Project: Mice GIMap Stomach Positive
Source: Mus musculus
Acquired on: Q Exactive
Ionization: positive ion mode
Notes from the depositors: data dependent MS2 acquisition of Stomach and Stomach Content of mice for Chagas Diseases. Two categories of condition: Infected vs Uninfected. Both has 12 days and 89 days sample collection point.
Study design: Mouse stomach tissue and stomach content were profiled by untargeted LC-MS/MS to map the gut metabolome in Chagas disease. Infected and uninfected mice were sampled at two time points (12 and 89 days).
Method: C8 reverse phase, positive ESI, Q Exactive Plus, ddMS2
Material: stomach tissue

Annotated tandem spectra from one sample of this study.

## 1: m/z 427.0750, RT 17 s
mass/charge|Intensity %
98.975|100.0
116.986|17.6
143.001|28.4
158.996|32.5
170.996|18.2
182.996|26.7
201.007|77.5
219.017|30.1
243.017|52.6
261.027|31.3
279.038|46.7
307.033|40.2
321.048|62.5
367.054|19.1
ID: No confident match or formula.

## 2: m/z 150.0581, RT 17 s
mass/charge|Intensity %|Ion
56.050|100.0|C3H6N+ (loss of C2H6O2S)
61.011|50.3|C2H5S+ (loss of C3H7NO2)
74.024|5.9|C2H4NO2+ (loss of C3H8S)
74.060|7.1|C3H8NO+ (loss of C2H4OS)
84.044|4.6|C4H6NO+ (loss of CH6OS)
87.026|12.4|C4H7S+ (loss of CH5NO2)
102.055|24.1|C4H8NO2+ (loss of CH4S)
104.053|70.8|C4H10NS+ (loss of CH2O2)
133.032|54.0|C5H9O2S+ (loss of NH3)
150.058|8.9|precursor
ID: Putatively Methionine (C5H11NO2S, [M+H]+): O=C(O)C(N)CCSC

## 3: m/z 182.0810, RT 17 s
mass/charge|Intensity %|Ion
56.965|4.7|
91.054|25.1|C7H7+ (loss of C2H5NO3)
95.049|10.3|C6H7O+ (loss of C3H5NO2)
119.049|35.8|C8H7O+ (loss of CH5NO2)
123.044|45.7|C7H7O2+ (loss of C2H5NO)
136.075|100.0|C8H10NO+ (loss of CH2O2)
147.044|17.2|C9H7O2+ (loss of H2O + NH3)
165.054|37.9|C9H9O3+ (loss of NH3)
182.081|4.9|precursor
ID: Ion formula C9H12NO3+; adduct and structure open. (p = 1.00)

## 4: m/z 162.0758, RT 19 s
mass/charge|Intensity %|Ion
56.050|11.7|C3H6N+
60.081|9.5|
84.044|100.0|C4H6NO+ (loss of C2H6O3)
85.028|6.6|C4H5O2+ (loss of C2H7NO2)
102.055|7.3|C4H8NO2+ from *CCC(N)C(=O)O
102.091|4.5|
103.039|12.7|C4H7O3+ (loss of C2H5NO)
116.070|35.7|C5H10NO2+ (loss of CH2O2)
130.050|16.4|C5H8NO3+ (loss of CH4O)
144.065|7.4|C6H10NO3+ (loss of H2O)
145.049|5.5|C6H9O4+ (loss of NH3)
162.076|5.6|precursor
ID: [M+H]+, C6H11NO4, COC(=O)CCC(N)C(=O)O, Glutamic acid gamma methyl ester [level 2]

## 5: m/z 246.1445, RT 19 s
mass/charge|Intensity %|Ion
55.054|11.3|C4H7+
70.065|16.0|C4H8N+
72.081|100.0|C4H10N+
84.044|27.3|C4H6NO+
84.081|21.5|C5H10N+
86.096|37.2|C5H12N+
87.055|9.1|C3H7N2O+
102.055|24.2|C4H8NO2+
130.050|41.7|C5H8NO3+
133.061|15.2|C4H9N2O3+
147.076|97.6|C5H11N2O3+ (loss of C5H9NO)
181.979|10.2|
228.133|9.4|C10H18N3O3+ (loss of H2O)
229.117|18.4|C10H17N2O4+ (loss of NH3)
ID: Likely formula C10H19N3O4 ([M+H]+, ion C10H20N3O4+). (p = 0.96).
Ranked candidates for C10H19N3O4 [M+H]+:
H-Val-Gln-OH, CC(C)C(N)C(=O)NC(CCC(N)=O)C(=O)O 0.10
COC(=O)C(CC(N)=O)NC(=O)C(N)C(C)C (in silico) 0.03
not listed 0.87

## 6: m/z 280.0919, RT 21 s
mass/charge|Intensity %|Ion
56.965|6.8|
70.065|11.4|
84.081|5.4|
86.096|28.3|C5H12N+
104.107|95.2|C5H14NO+
120.081|6.6|
181.979|15.1|
199.990|8.7|
221.018|100.0|C5H11NaO6P+ (loss of C3H9N)
235.180|5.2|
280.092|87.4|precursor
ID: Formula C8H20NO6P, ion [M+Na]+. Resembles Glycero-3-phosphocholine (C[N+](C)(C)CCOP(=O)([O-])OCC(O)CO) but not peak for peak; possibly an isomer. (Lipids and lipid-like molecules / Glycerophospholipids)

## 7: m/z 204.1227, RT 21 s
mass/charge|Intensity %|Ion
60.081|12.7|C3H10N+
85.028|100.0|C4H5O2+
145.049|8.8|C6H9O4+ (loss of C3H9N)
204.123|31.6|precursor
ID: Ion formula C9H18NO4+; adduct and structure open. Likely class: Carboxylic acids and derivatives. (p = 1.00)

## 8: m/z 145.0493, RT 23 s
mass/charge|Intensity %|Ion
53.039|9.0|C4H5+ (loss of C2H4O4)
56.965|10.6|
57.034|6.8|C3H5O+ (loss of C3H4O3)
69.033|5.4|C4H5O+ (loss of C2H4O3)
71.049|29.2|C4H7O+ (loss of C2H2O3)
81.033|11.9|C5H5O+ (loss of CH2O2 + H2O)
84.960|68.6|
85.028|15.1|C4H5O2+ (loss of C2H4O2)
87.008|5.9|C3H3O3+ (loss of C3H6O)
98.986|17.7|
99.044|100.0|C5H7O2+ (loss of CH2O2)
116.997|9.2|
127.039|25.8|C6H7O3+ (loss of H2O)
145.049|25.3|precursor
ID: Ion formula C6H9O4+; adduct and structure open. (p = 1.00)

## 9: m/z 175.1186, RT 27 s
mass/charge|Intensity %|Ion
56.965|13.0|
60.056|42.3|
70.065|100.0|C4H8N+
72.081|15.7|C4H10N+
84.960|13.8|
100.991|6.4|
104.070|24.4|
112.087|4.8|C5H10N3+ (loss of CH5NO2)
116.070|37.5|C5H10NO2+ (loss of CH5N3)
130.097|15.5|C5H12N3O+ (loss of CH3NO)
158.092|11.4|C6H12N3O2+ (loss of NH3)
165.007|4.8|
175.119|46.9|precursor
ID: Formula C6H14N4O2, ion [M+H]+. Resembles Arginine (N=C(N)NCCCC(N)C(=O)O) but not peak for peak; possibly an isomer.

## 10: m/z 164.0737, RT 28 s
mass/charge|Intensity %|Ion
56.050|100.0|C3H6N+
61.011|54.1|C2H5S+
84.044|5.2|C4H6NO+ (loss of C2H8OS)
87.026|13.2|C4H7S+ (loss of C2H7NO2)
88.039|12.2|C3H6NO2+ (loss of C3H8S)
104.053|95.9|C4H10NS+ (loss of C2H4O2)
116.070|17.0|C5H10NO2+ (loss of CH4S)
147.047|40.8|C6H11O2S+ (loss of NH3)
164.073|9.9|precursor
ID: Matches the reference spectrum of Methionine methyl ester. Formula C6H13NO2S, ion [M+H]+, structure COC(=O)C(N)CCSC.

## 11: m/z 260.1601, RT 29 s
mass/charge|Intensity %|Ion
55.055|11.0|C4H7+
72.081|100.0|C4H10N+
84.044|69.2|C4H6NO+
84.081|5.9|C5H10N+
86.096|19.2|C5H12N+
101.071|4.7|C4H9N2O+
116.070|7.3|C5H10NO2+
130.050|8.4|C5H8NO3+
144.065|95.9|C6H10NO3+
147.076|11.9|C5H11N2O3+
161.092|96.1|C6H13N2O3+ (loss of C5H9NO)
242.150|5.1|C11H20N3O3+ (loss of H2O)
243.134|12.8|C11H19N2O4+ (loss of NH3)
260.160|37.1|precursor
ID: Likely formula C11H21N3O4 ([M+H]+, ion C11H22N3O4+). Likely class: Carboxylic acids and derivatives. (p = 0.99).
Ranked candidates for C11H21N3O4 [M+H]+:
COC(=O)C(CCC(N)=O)NC(=O)C(N)C(C)C (in silico) 0.14
not listed 0.86

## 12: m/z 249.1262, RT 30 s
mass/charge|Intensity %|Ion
55.054|9.6|C4H7+
70.065|6.5|C4H8N+
72.081|100.0|C4H10N+
104.053|4.1|C4H10NS+
118.086|19.3|
129.003|6.4|
133.031|4.1|C5H9O2S+
143.019|4.7|
150.058|17.8|C5H12NO2S+ (loss of C5H9NO)
189.024|5.6|
249.127|8.5|precursor
ID: Level 3: C10H20N2O3S | [M+H]+ | C(=O)(NC(CCSC)C(=O)O)C(N)C(C)C or isomer

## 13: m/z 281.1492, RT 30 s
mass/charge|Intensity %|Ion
55.054|10.8|C4H7+
70.065|4.8|
72.081|100.0|C4H10N+ valine immonium
91.054|4.3|C7H7+ benzyl/tropylium
119.049|4.3|C8H7O+
120.081|16.0|
136.076|27.8|C8H10NO+ tyrosine immonium
165.054|4.8|C9H9O3+ from *C(Cc1ccc(O)cc1)C(=O)O
182.081|13.5|C9H12NO3+ from *NC(Cc1ccc(O)cc1)C(=O)O
281.148|11.0|precursor
ID: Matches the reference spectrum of Val-Tyr. Formula C14H20N2O4, ion [M+H]+, structure CC(C)C(N)C(=O)NC(Cc1ccc(O)cc1)C(=O)O. Belongs to Organic acids and derivatives > Carboxylic acids and derivatives.

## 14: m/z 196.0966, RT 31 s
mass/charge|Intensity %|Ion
91.054|24.4|C7H7+ benzyl/tropylium
119.049|27.6|C8H7O+ (loss of C2H7NO2)
136.076|100.0|C8H10NO+ tyrosine immonium
136.931|4.2|
137.059|52.1|C8H9O2+ (loss of C2H5NO)
147.044|10.3|C9H7O2+ (loss of CH7NO)
154.941|8.0|
172.952|8.2|
179.070|26.6|C10H11O3+ (loss of NH3)
196.096|6.7|precursor
ID: C10H13NO3, seen as [M+H]+. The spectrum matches Tyrosine methyl ester, COC(=O)C(N)Cc1ccc(O)cc1 (MSI level 2).

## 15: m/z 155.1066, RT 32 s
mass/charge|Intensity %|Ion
55.054|18.2|C4H7+
57.070|11.1|C4H9+ (loss of C5H6O2)
67.054|100.0|C5H7+ (loss of C4H8O2)
71.049|13.0|C4H7O+ (loss of C5H8O)
72.937|20.2|
81.070|37.5|C6H9+ (loss of C3H6O2)
85.065|9.7|C5H9O+ (loss of C4H6O)
95.049|14.7|C6H7O+ (loss of C3H8O)
95.085|27.4|C7H11+ (loss of C2H4O2)
109.065|22.3|C7H9O+ (loss of C2H6O)
109.101|47.4|C8H13+ (loss of CH2O2)
113.964|25.3|
127.112|12.2|C8H15O+ (loss of CO)
137.060|15.5|
ID: Likely formula C9H14O2 ([M+H]+, ion C9H15O2+). (p = 0.84)

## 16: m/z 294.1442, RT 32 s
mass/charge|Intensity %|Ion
70.065|8.3|
72.081|5.6|
84.044|22.8|C4H6NO+
84.081|20.4|C5H10N+
86.096|8.0|C5H12N+
103.054|4.7|
120.081|100.0|C8H10N+
129.102|5.2|C6H13N2O+
130.050|37.2|C5H8NO3+
147.076|41.8|C5H11N2O3+
276.144|5.5|
277.118|7.3|C14H17N2O4+ (loss of NH3)
294.144|23.3|precursor
ID: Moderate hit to Phe-Gln, NC(=O)CCC(NC(=O)C(N)Cc1ccccc1)C(=O)O; C14H19N3O4 as [M+H]+. The formula is firmer than the structure. Class: Carboxylic acids and derivatives.

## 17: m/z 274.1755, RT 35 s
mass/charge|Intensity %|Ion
69.070|4.9|C5H9+
70.065|11.8|C4H8N+
84.081|16.3|C5H10N+
86.096|100.0|C5H12N+
129.102|5.0|C6H13N2O+
144.102|7.6|C7H14NO2+
157.133|49.7|C8H17N2O+
161.092|6.1|C6H13N2O3+
161.128|6.5|C7H17N2O2+
185.128|25.6|C9H17N2O2+ (loss of C3H7NO2)
ID: Likely formula C12H23N3O4 ([M+H]+, ion C12H24N3O4+). Likely class: Polypeptides. (p = 0.98).
Ranked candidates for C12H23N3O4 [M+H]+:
Ile-Ala-Ala, CCC(C)C(N)C(=O)NC(C)C(=O)NC(C)C(=O)O 0.15
Leu-Ala-Ala, CC(C)CC(N)C(=O)NC(C)C(=O)NC(C)C(=O)O 0.11
not listed 0.74

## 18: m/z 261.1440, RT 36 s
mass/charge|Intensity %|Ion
72.081|100.0|C4H10N+
83.060|15.2|C4H7N2+
84.044|70.3|C4H6NO+
85.048|12.2|
86.096|37.0|C5H12N+
87.100|13.7|
102.055|14.3|C4H8NO2+
132.102|12.9|C6H14NO2+
144.065|36.2|C6H10NO3+
162.076|69.1|C6H12NO4+ (loss of C5H9NO)
197.128|12.1|C10H17N2O2+ (loss of CH2O2 + H2O)
243.153|31.2|
244.137|23.0|
261.143|19.4|precursor
ID: Likely formula C11H20N2O5 ([M+H]+, ion C11H21N2O5+). Likely class: Carboxylic acids and derivatives. (p = 0.98)

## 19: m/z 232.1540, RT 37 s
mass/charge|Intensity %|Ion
60.081|8.3|C3H10N+
85.028|100.0|C4H5O2+
173.081|10.3|C8H13O4+ (loss of C3H9N)
232.154|36.0|precursor
ID: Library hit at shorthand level: CAR 4:0 | C11H22NO4 | [M]+. The spectrum gives chain length, not branching or attachment site. (acylcarnitine)

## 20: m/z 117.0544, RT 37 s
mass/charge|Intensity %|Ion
53.039|6.4|C4H5+ (loss of CH2O2 + H2O)
57.034|6.8|C3H5O+ (loss of C2H4O2)
69.033|100.0|C4H5O+ (loss of CH4O2)
70.065|4.9|
71.049|36.5|C4H7O+ (loss of CH2O2)
71.068|17.2|
73.028|8.9|C3H5O2+ (loss of C2H4O)
81.033|5.4|C5H5O+ (loss of 2 H2O)
99.044|24.6|C5H7O2+ (loss of H2O)
117.054|14.9|precursor
ID: Likely formula C5H8O3 ([M+H]+, ion C5H9O3+). (p = 0.89).
Ranked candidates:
3,7-dioxabicyclo[4.1.0]heptan-5-ol, OC1COCC2OC12 as [M+H]+ 0.05
2,5-Anhydro-xylitol, OCC1OCC(O)C1O as [M+H-H2O]+ 0.04
2-(hydroxymethyl)-2,3-dihydrofuran-3-ol, OCC1OC=CC1O as [M+H]+ 0.04
2,6-dioxabicyclo[3.2.0]heptan-4-ol, OC1COC2COC12 as [M+H]+ 0.03
not listed 0.84

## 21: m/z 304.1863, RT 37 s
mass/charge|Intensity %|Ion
70.065|12.2|C4H8N+
72.081|10.5|C4H10N+
74.060|7.5|C3H8NO+
86.096|100.0|C5H12N+
113.059|21.6|C6H9O2+
120.065|11.7|C4H10NO3+
157.133|38.7|C8H17N2O+
173.092|8.0|C7H13N2O3+
185.128|21.5|C9H17N2O2+
187.108|4.9|C8H15N2O3+
187.144|10.2|C9H19N2O2+
201.123|5.1|C9H17N2O3+
215.139|6.5|C10H19N2O3+ (loss of C3H7NO2)
286.175|8.2|C13H24N3O4+ (loss of H2O)
ID: Likely formula C13H25N3O5 ([M+H]+, ion C13H26N3O5+). Likely class: Polypeptides. (p = 0.98)

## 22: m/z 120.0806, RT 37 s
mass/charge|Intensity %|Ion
91.054|3.7|C7H7+ (loss of CH3N)
93.070|10.5|C7H9+ (loss of HCN)
103.054|39.7|C8H7+ (loss of NH3)
120.081|100.0|precursor
ID: Ion formula C8H10N+; adduct and structure open. (p = 1.00)

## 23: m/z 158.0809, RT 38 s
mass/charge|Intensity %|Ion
56.050|26.1|C3H6N+
70.065|100.0|C4H8N+ (loss of C3H4O3)
84.044|21.1|C4H6NO+ (loss of C3H6O2)
84.081|14.0|C5H10N+ (loss of C2H2O3)
86.096|18.6|C5H12N+ (loss of C2O3)
97.007|13.5|
98.060|19.2|C5H8NO+ (loss of C2H4O2)
106.992|22.9|
112.075|66.7|C6H10NO+ (loss of CH2O2)
112.112|62.4|
116.070|23.2|C5H10NO2+ (loss of C2H2O)
125.002|19.0|
140.070|17.5|C7H10NO2+ (loss of H2O)
158.080|39.3|precursor
ID: Ion formula C7H12NO3+; adduct and structure open. (p = 1.00)

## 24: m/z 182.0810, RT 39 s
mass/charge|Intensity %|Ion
91.054|25.6|C7H7+ (loss of C2H5NO3)
95.049|10.7|C6H7O+ (loss of C3H5NO2)
119.049|35.8|C8H7O+ (loss of CH5NO2)
123.044|45.6|C7H7O2+ (loss of C2H5NO)
136.076|100.0|C8H10NO+ (loss of CH2O2)
147.044|16.6|C9H7O2+ (loss of H2O + NH3)
165.054|40.9|C9H9O3+ (loss of NH3)
182.081|6.7|precursor
ID: Ion formula C9H12NO3+; adduct and structure open. (p = 1.00)

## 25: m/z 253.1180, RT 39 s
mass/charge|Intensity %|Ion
60.045|64.5|C2H6NO+
70.065|8.5|C4H8N+
84.081|4.6|C5H10N+
86.096|4.5|C5H12N+
91.054|9.5|
119.049|6.5|
120.081|100.0|C8H10N+
136.075|46.6|C8H10NO+
166.086|65.7|C9H12NO2+ (loss of C3H5NO2)
182.081|4.9|
207.113|18.3|C11H15N2O2+ (loss of CH2O2)
235.106|5.9|C12H15N2O3+ (loss of H2O)
253.118|25.0|precursor
ID: Formula C12H16N2O4, ion [M+H]+. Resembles Ser-phe (NC(CO)C(=O)NC(Cc1ccccc1)C(=O)O) but not peak for peak; possibly an isomer.

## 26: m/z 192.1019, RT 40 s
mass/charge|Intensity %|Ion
69.070|9.1|C5H9+
70.065|10.0|C4H8N+
84.081|6.1|C5H10N+
86.096|16.6|
110.071|18.3|
120.080|6.4|C8H10N+ (loss of C3H4O2)
121.064|13.2|C8H9O+ (loss of C3H5NO)
123.964|6.3|
146.060|55.7|C9H8NO+ (loss of C2H6O)
146.096|18.9|C10H12N+ (loss of CH2O2)
156.076|10.5|
174.054|8.7|
174.090|7.0|C11H12NO+ (loss of H2O)
192.101|100.0|precursor
ID: Ion formula C11H14NO2+; adduct and structure open. (p = 0.94).
Ranked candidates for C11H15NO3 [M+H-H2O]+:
2-[(2-hydroxy-2-phenylethyl)amino]propanoic acid, CC(NCC(O)c1ccccc1)C(=O)O 0.16
not listed 0.84

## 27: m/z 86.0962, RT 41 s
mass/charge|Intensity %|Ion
53.002|6.5|
56.050|1.5|C3H6N+ (loss of C2H6)
57.058|5.7|
58.065|5.4|C3H8N+ (loss of C2H4)
69.033|3.3|
69.070|30.8|C5H9+ (loss of NH3)
86.096|100.0|precursor
ID: Ion formula C5H12N+; adduct and structure open. (p = 1.00)

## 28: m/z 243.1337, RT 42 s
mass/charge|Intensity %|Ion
56.050|4.2|C3H6N+
83.060|12.8|
84.044|91.7|C4H6NO+
86.096|100.0|C5H12N+
129.066|4.8|C5H9N2O2+
132.102|47.3|C6H14NO2+
197.128|46.7|C10H17N2O2+ (loss of CH2O2)
243.133|17.1|precursor
ID: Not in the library, but it fragments like Pyroglutamylvaline (CC(C)C(NC(=O)C1CCC(=O)N1)C(=O)O) offset by +14.0157 = +CH2. That gives C11H18N2O4 ([M+H]+). Suggests one more CH2 (methylated form or homolog). The scaffold is a hypothesis.

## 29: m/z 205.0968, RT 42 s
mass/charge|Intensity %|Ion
118.065|32.9|C8H8N+ (loss of C3H5NO2)
132.081|9.1|C9H10N+ (loss of C2H3NO2)
143.073|4.1|
144.081|17.4|C10H10N+ (loss of CH3NO2)
146.060|85.5|C9H8NO+ (loss of C2H5NO)
159.091|9.9|C10H11N2+ (loss of CH2O2)
170.060|7.0|C11H8NO+ (loss of H2O + NH3)
188.070|100.0|C11H10NO2+ (loss of NH3)
ID: Tryptophan, C11H12N2O2, [M+H]+, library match (level 2). SMILES NC(Cc1c[nH]c2ccccc12)C(=O)O Alternative with the same formula: O=C(O)CNCc1c[nH]c2ccccc12. Compound class: Organoheterocyclic compounds / Indoles and derivatives.

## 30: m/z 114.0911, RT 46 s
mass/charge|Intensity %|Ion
55.054|1.0|C4H7+ (loss of C2H5NO)
67.054|1.0|C5H7+ (loss of CH5NO)
68.050|3.7|C4H6N+ (loss of C2H6O)
69.070|7.3|C5H9+ (loss of CH3NO)
72.081|1.2|C4H10N+ (loss of C2H2O)
72.937|7.3|
79.054|11.1|C6H7+ (loss of H2O + NH3)
86.060|0.9|C4H8NO+ (loss of C2H4)
86.071|1.7|
86.096|1.1|C5H12N+ (loss of CO)
90.948|1.8|
96.081|8.2|C6H10N+ (loss of H2O)
97.065|2.2|C6H9O+ (loss of NH3)
114.091|100.0|precursor
ID: Ion formula C6H12NO+; adduct and structure open. (p = 1.00)

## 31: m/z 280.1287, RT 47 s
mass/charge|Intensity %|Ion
70.065|19.4|C4H8N+
86.096|23.9|C5H12N+
87.055|48.2|C3H7N2O+
91.054|69.3|C7H7+ benzyl/tropylium
103.054|22.0|C8H7+
120.081|100.0|C8H10N+ phenylalanine immonium
166.086|28.7|C9H12NO2+ from *NC(Cc1ccccc1)C(=O)O
172.075|20.3|C11H10NO+
175.086|56.6|C10H11N2O+
182.060|21.0|C12H8NO+ (loss of CH10N2O3)
200.070|80.4|C12H10NO2+ (loss of CH8N2O2)
221.092|38.7|C11H13N2O3+ from *C(N)C(=O)NC(Cc1ccccc1)C(=O)O
246.076|60.5|
263.102|38.4|C13H15N2O4+ (loss of NH3)
ID: Putatively asparaginyl-phenylalanine (C13H17N3O4, [M+H]+): NC(=O)CC(N)C(=O)NC(Cc1ccccc1)C(=O)O. Compound class: Organic acids and derivatives > Carboxylic acids and derivatives.

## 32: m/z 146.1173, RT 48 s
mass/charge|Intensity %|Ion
69.070|12.2|C5H9+ (loss of C2H7NO2)
86.096|100.0|C5H12N+ (loss of C2H4O2)
118.065|12.7|
ID: Ion formula C7H16NO2+; adduct and structure open. Likely class: Carboxylic acids and derivatives. (p = 1.00)

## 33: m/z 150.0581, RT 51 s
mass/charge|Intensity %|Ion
56.050|100.0|C3H6N+ (loss of C2H6O2S)
61.011|51.0|C2H5S+ (loss of C3H7NO2)
74.024|5.6|C2H4NO2+ (loss of C3H8S)
74.060|7.5|C3H8NO+ (loss of C2H4OS)
87.026|12.0|C4H7S+ (loss of CH5NO2)
90.903|5.3|
99.003|5.6|
102.055|24.8|C4H8NO2+ (loss of CH4S)
104.053|76.4|C4H10NS+ (loss of CH2O2)
105.963|5.5|
122.019|13.7|
132.004|6.3|
133.032|58.6|C5H9O2S+ (loss of NH3)
150.056|16.0|
ID: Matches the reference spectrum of Methionine. Formula C5H11NO2S, ion [M+H]+, structure CSCCC(N)C(=O)O. Compound class: Organic acids and derivatives / Carboxylic acids and derivatives.
